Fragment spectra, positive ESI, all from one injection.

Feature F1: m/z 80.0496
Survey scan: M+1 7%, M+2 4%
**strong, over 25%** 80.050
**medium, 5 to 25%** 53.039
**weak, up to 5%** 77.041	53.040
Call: Composition C5H6N+; not identified further. (p = 1.00). RT = 5.5 min CE 35.
Fragment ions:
- 80.050 = C5H6N+ (precursor)
- 53.039 = C4H5+

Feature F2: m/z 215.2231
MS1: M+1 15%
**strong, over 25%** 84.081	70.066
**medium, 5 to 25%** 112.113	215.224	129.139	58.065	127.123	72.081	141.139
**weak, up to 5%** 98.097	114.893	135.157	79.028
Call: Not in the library, but it fragments like N1-acetylspermine (CC(=O)NCCCNCCCCNCCCN) offset by -30.0106 = -CH2O. That gives C11H26N4 ([M+H]+). The scaffold is a hypothesis. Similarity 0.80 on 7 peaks. RT = 5.6 min CE 35.
Fragment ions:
- 215.224 = C11H27N4+ (precursor)
- 141.139 = C8H17N2+
- 129.139 = C7H17N2+
- 112.113 = C7H14N+
- 98.097 = C6H12N+
- 84.081 = C5H10N+
- 72.081 = C4H10N+
- 70.066 = C4H8N+
- 58.065 = C3H8N+

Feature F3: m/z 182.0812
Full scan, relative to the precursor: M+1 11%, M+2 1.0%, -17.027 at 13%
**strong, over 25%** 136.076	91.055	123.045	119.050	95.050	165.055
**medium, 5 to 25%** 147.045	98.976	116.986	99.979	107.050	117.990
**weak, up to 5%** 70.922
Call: C9H11NO3, seen as [M+H]+. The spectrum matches Tyrosine, NC(Cc1ccc(O)cc1)C(=O)O (MSI level 2). Class: Carboxylic acids and derivatives. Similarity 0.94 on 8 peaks. RT = 5.6 min CE 35.
Fragment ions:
- 165.055 = C9H9O3+
- 147.045 = C9H7O2+
- 136.076 = C8H10NO+
- 123.045 = C7H7O2+
- 119.050 = C8H7O+
- 107.050 = C7H7O+
- 95.050 = C6H7O+
- 91.055 = C7H7+

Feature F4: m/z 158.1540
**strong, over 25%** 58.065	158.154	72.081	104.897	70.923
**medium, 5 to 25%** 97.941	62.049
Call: Composition C9H20NO+; not identified further. (p = 0.95). RT = 5.5 min CE 35.
Fragment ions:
- 158.154 = C9H20NO+ (precursor)
- 72.081 = C4H10N+
- 58.065 = C3H8N+
Chance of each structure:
- 0.20 2,2,6,6-Tetramethyl-4-piperidinol, CC1(C)CC(O)CC(C)(C)N1 as [M+H]+
- 0.05 4-ethyl-2,4,6-trimethylmorpholin-4-ium, CC[N+]1(C)CC(C)OC(C)C1 as [M]+
- 0.75 not listed

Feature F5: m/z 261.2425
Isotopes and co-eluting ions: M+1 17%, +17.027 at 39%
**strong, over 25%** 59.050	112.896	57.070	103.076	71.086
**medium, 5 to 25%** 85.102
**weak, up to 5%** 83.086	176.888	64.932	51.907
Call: Likely formula C15H32O3 ([M+H]+, ion C15H33O3+). Likely class: Organooxygen compounds. (p = 0.97). RT = 5.7 min CE 35.
Fragment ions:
- 103.076 = C5H11O2+
- 85.102 = C6H13+
- 71.086 = C5H11+
- 59.050 = C3H7O+
- 57.070 = C4H9+
Chance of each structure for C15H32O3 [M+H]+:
- 0.45 1-[2-(2-methoxyethoxy)ethoxy]decane, CCCCCCCCCCOCCOCCOC
- 0.55 not listed

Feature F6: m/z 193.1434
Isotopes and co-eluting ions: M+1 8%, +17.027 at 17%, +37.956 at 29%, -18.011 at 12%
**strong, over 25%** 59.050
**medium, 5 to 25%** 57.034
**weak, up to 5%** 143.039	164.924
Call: Composition C9H21O4+; not identified further. (p = 0.98). RT = 5.6 min CE 35.
Fragment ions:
- 59.050 = C3H7O+
- 57.034 = C3H5O+

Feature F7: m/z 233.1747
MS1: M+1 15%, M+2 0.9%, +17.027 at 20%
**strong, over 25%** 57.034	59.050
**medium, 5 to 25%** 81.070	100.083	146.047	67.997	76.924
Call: Composition C12H25O4+; not identified further. (p = 0.98). RT = 5.7 min CE 35.
Fragment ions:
- 81.070 = C6H9+
- 59.050 = C3H7O+
- 57.034 = C3H5O+
Chance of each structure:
- 0.05 C=CCOCC(C)OCC(C)OCC(C)O as [M+H]+
- 0.05 Tetrapropylene glycol, CC(O)COC(C)COC(C)COC(C)CO as [M+H-H2O]+
- 0.90 not listed

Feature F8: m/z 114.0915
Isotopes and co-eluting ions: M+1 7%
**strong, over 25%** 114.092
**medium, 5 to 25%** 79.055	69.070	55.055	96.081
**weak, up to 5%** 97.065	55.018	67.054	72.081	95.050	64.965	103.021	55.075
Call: Composition C6H12NO+; not identified further. (p = 1.00). RT = 5.7 min CE 35.
Fragment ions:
- 114.092 = C6H12NO+ (precursor)
- 97.065 = C6H9O+
- 96.081 = C6H10N+
- 79.055 = C6H7+
- 72.081 = C4H10N+
- 69.070 = C5H9+
- 67.054 = C5H7+
- 55.055 = C4H7+
- 55.018 = C3H3O+

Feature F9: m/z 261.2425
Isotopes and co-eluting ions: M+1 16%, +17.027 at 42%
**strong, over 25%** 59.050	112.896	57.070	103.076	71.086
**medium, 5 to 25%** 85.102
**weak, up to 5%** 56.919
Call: Likely formula C15H32O3 ([M+H]+, ion C15H33O3+). Likely class: Organooxygen compounds. (p = 0.97). RT = 5.5 min CE 35.
Fragment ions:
- 103.076 = C5H11O2+
- 85.102 = C6H13+
- 71.086 = C5H11+
- 59.050 = C3H7O+
- 57.070 = C4H9+
Chance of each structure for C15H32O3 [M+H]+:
- 0.45 1-[2-(2-methoxyethoxy)ethoxy]decane, CCCCCCCCCCOCCOCCOC
- 0.55 not listed

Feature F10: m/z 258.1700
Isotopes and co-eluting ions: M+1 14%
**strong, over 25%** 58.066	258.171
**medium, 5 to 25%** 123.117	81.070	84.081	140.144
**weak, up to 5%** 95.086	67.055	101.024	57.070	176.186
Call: Composition C13H24NO4+; not identified further. (p = 1.00). RT = 5.6 min CE 35.
Fragment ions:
- 258.171 = C13H24NO4+ (precursor)
- 140.144 = C9H18N+
- 123.117 = C9H15+
- 95.086 = C7H11+
- 84.081 = C5H10N+
- 81.070 = C6H9+
- 58.066 = C3H8N+

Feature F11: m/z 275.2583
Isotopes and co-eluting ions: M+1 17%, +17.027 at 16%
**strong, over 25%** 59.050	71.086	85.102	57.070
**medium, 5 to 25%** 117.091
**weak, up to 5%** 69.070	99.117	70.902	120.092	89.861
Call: Likely formula C16H34O3 ([M+H]+, ion C16H35O3+). (p = 0.99). RT = 5.6 min CE 35.
Fragment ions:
- 117.091 = C6H13O2+
- 85.102 = C6H13+
- 71.086 = C5H11+
- 59.050 = C3H7O+
- 57.070 = C4H9+
Chance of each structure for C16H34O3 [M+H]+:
- 0.11 1-(1-decoxypropan-2-yloxy)propan-2-ol, CCCCCCCCCCOCC(C)OCC(C)O
- 0.08 CC(C)CCCC(C)CCOCC(C)OCC(C)O (in silico)
- 0.81 not listed

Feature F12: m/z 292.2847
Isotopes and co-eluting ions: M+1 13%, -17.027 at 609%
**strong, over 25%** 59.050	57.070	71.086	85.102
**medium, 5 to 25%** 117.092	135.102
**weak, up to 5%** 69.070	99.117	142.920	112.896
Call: Likely formula C16H34O3 ([M+NH4]+, ion C16H38NO3+). (p = 0.95). RT = 5.6 min CE 35.
Fragment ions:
- 135.102 = C6H15O3+
- 117.092 = C6H13O2+
- 85.102 = C6H13+
- 71.086 = C5H11+
- 59.050 = C3H7O+
- 57.070 = C4H9+

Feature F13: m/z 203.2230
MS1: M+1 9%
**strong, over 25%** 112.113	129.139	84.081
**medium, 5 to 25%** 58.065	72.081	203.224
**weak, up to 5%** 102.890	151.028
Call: [M+H]+, C10H26N4, NCCCNCCCCNCCCN, Spermine [level 2]. Compound class: Organic nitrogen compounds / Organonitrogen compounds. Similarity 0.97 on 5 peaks. RT = 5.7 min CE 35.
Fragment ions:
- 203.224 = C10H27N4+ (precursor)
- 129.139 = C7H17N2+
- 84.081 = C5H10N+
- 72.081 = C4H10N+
- 58.065 = C3H8N+

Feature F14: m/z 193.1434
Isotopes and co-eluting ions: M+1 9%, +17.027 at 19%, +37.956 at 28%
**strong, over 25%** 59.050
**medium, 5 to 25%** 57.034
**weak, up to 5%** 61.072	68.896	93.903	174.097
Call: Likely formula C9H20O4 ([M+H]+, ion C9H21O4+). Likely class: Organooxygen compounds. (p = 0.97). RT = 5.5 min CE 35.
Fragment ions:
- 59.050 = C3H7O+
- 57.034 = C3H5O+
Chance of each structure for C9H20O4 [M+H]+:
- 0.15 2-[2-(2-hydroxypropoxy)propoxy]propan-1-ol, CC(O)COC(C)COC(C)CO
- 0.08 3-[3-(3-hydroxypropoxy)propoxy]propan-1-ol, OCCCOCCCOCCCO
- 0.03 1-[2-(2-hydroxypropoxy)propoxy]propan-2-ol, CC(O)COCC(C)OCC(C)O
- 0.74 not listed

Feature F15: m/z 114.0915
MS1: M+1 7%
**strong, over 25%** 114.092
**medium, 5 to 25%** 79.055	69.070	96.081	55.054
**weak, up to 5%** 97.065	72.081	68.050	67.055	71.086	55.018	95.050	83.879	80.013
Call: Composition C6H12NO+; not identified further. (p = 1.00). RT = 5.6 min CE 35.
Fragment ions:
- 114.092 = C6H12NO+ (precursor)
- 97.065 = C6H9O+
- 96.081 = C6H10N+
- 79.055 = C6H7+
- 72.081 = C4H10N+
- 71.086 = C5H11+
- 69.070 = C5H9+
- 68.050 = C4H6N+
- 67.055 = C5H7+
- 55.054 = C4H7+
- 55.018 = C3H3O+

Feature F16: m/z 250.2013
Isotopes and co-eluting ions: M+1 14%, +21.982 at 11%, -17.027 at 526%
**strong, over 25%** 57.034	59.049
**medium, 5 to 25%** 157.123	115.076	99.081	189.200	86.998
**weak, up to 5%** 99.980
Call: Ion formula probably C12H28NO4+. (p = 0.67). RT = 5.7 min CE 35.
Fragment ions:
- 157.123 = C9H17O2+
- 115.076 = C6H11O2+
- 99.081 = C6H11O+
- 59.049 = C3H7O+
- 57.034 = C3H5O+

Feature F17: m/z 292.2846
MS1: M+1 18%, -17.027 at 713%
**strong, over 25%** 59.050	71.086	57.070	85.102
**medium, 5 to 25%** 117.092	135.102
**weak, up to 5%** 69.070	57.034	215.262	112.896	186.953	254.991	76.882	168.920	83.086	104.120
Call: Likely formula C16H34O3 ([M+NH4]+, ion C16H38NO3+). (p = 0.95). RT = 5.5 min CE 35.
Fragment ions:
- 135.102 = C6H15O3+
- 117.092 = C6H13O2+
- 85.102 = C6H13+
- 71.086 = C5H11+
- 59.050 = C3H7O+
- 57.070 = C4H9+

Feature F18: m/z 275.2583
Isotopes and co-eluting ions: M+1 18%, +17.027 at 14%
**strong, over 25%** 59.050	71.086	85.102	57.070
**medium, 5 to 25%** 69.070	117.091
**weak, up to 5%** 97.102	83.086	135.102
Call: Likely formula C16H34O3 ([M+H]+, ion C16H35O3+). (p = 0.99). RT = 5.7 min CE 35.
Fragment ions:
- 117.091 = C6H13O2+
- 85.102 = C6H13+
- 71.086 = C5H11+
- 69.070 = C5H9+
- 59.050 = C3H7O+
- 57.070 = C4H9+
Chance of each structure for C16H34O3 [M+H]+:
- 0.11 1-(1-decoxypropan-2-yloxy)propan-2-ol, CCCCCCCCCCOCC(C)OCC(C)O
- 0.08 CC(C)CCCC(C)CCOCC(C)OCC(C)O (in silico)
- 0.81 not listed

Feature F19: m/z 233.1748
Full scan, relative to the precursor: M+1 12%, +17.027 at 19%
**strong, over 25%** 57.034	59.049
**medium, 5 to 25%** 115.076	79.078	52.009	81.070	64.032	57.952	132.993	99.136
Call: Composition C12H25O4+; not identified further. (p = 0.98). RT = 5.6 min CE 35.
Fragment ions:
- 115.076 = C6H11O2+
- 81.070 = C6H9+
- 59.049 = C3H7O+
- 57.034 = C3H5O+
Chance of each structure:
- 0.05 C=CCOCC(C)OCC(C)OCC(C)O as [M+H]+
- 0.05 Tetrapropylene glycol, CC(O)COC(C)COC(C)COC(C)CO as [M+H-H2O]+
- 0.90 not listed

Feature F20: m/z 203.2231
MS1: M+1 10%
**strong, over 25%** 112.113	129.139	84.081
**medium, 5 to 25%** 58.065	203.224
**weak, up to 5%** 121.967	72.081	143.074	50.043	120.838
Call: Level 2: Spermine | C10H26N4 | [M+H]+ | NCCCNCCCCNCCCN. Class: Organic nitrogen compounds > Organonitrogen compounds. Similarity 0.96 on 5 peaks. RT = 5.6 min CE 35.
Fragment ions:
- 203.224 = C10H27N4+ (precursor)
- 129.139 = C7H17N2+
- 84.081 = C5H10N+
- 72.081 = C4H10N+
- 58.065 = C3H8N+

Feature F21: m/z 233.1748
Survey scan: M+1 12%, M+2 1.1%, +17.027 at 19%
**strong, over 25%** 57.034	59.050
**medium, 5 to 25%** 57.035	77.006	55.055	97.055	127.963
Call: Composition C12H25O4+; not identified further. (p = 0.99). RT = 5.5 min CE 35.
Fragment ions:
- 59.050 = C3H7O+
- 57.034 = C3H5O+
- 55.055 = C4H7+

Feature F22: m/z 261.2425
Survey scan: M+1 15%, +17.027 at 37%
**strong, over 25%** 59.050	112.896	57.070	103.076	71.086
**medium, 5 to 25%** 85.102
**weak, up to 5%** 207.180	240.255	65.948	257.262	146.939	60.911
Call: Likely formula C15H32O3 ([M+H]+, ion C15H33O3+). Likely class: Organooxygen compounds. (p = 0.97). RT = 5.6 min CE 35.
Fragment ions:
- 103.076 = C5H11O2+
- 85.102 = C6H13+
- 71.086 = C5H11+
- 59.050 = C3H7O+
- 57.070 = C4H9+
Chance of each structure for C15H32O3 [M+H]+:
- 0.45 1-[2-(2-methoxyethoxy)ethoxy]decane, CCCCCCCCCCOCCOCCOC
- 0.55 not listed

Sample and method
Organism: Vibrio cholerae
Instrument: Thermo Fusion Orbitrap
Study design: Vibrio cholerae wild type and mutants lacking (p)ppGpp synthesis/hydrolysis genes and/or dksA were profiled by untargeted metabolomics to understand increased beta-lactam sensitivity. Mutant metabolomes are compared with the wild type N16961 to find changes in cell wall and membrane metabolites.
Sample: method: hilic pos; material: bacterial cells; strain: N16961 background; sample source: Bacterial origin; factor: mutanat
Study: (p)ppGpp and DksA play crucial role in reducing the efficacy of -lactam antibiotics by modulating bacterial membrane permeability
